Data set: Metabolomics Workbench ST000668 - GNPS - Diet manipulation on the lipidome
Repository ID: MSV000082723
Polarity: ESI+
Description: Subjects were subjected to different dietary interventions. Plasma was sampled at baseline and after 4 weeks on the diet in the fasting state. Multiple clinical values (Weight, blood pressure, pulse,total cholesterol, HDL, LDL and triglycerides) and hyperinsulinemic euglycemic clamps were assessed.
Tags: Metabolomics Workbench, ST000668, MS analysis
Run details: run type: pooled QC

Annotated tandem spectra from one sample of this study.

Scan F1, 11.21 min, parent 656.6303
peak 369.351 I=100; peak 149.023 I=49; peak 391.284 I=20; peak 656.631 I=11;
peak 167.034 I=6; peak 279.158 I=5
Fragments are those of a cholesteryl ester. Mass fits CE 17:0, C44H78O2, as [M+NH4]+. The spectrum gives chain length, not branching or attachment site.
Fragment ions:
  369.351 C27H45+
  656.631 C44H82NO2+ precursor

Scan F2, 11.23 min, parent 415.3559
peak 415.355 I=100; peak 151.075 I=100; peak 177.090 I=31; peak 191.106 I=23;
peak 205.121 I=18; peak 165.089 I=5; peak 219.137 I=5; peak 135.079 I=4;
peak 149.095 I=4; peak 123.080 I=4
The ion is C28H47O2+. Estimated probability 0.99.
Fragment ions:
  135.079 C9H11O+
  151.075 C9H11O2+
  177.090 C11H13O2+
  191.106 C12H15O2+
  205.121 C13H17O2+
  219.137 C14H19O2+
  415.355 C28H47O2+ precursor

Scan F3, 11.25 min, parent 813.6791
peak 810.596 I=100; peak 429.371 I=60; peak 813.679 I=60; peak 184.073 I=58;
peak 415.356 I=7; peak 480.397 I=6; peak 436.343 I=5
[M+H]+ of SM 42:2;O2, C47H93N2O6P (rule-based lipid annotation). Sum composition; the individual chains are not resolved.
Fragment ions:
  184.073 C5H15NO4P+
  415.356 C28H47O2+
  429.371 C29H49O2+
  813.679 C47H94N2O6P+ precursor

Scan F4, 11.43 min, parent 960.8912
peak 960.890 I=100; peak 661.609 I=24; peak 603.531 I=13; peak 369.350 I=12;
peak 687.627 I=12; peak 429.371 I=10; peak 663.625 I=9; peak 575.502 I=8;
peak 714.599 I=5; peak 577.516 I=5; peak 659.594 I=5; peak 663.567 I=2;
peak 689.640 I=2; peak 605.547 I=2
Level 3: TG 58:2 | C61H114O6 | [M+NH4]+.
Fragment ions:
  369.350 C27H45+
  429.371 C29H49O2+
  575.502 C37H67O4+
  577.516 C37H69O4+
  603.531 C39H71O4+
  605.547 C39H73O4+
  659.594 C43H79O4+
  661.609 C43H81O4+
  663.625 C43H83O4+
  687.627 C45H83O4+
  689.640 C45H85O4+
  960.890 C61H118NO6+ precursor

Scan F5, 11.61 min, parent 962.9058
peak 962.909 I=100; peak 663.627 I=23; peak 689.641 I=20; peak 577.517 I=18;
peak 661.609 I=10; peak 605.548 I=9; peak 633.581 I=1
triacylglycerol; TG 58:1; C61H116O6; [M+NH4]+.
Fragment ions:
  577.517 C37H69O4+
  605.548 C39H73O4+
  661.609 C43H81O4+
  663.627 C43H83O4+
  689.641 C45H85O4+
  962.909 C61H120NO6+ precursor

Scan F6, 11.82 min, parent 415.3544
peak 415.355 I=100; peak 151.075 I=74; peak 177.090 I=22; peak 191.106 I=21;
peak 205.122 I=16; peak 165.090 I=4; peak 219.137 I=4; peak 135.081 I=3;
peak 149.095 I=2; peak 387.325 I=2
The ion is C28H47O2+. Estimated probability 0.99.
Candidates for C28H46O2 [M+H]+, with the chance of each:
  9% CC(C)=CCCC(C)CCCC(C)CCCC1(C)CCc2cc(O)c(C)c(C)c2O1
  7% CC(C)=CCCC(C)CCCC(C)CCCC1(C)CCc2c(C)c(O)cc(C)c2O1
  84% other
Fragment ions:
  135.081 C9H11O+
  151.075 C9H11O2+
  165.090 C10H13O2+
  177.090 C11H13O2+
  191.106 C12H15O2+
  205.122 C13H17O2+
  219.137 C14H19O2+
  415.355 C28H47O2+ precursor
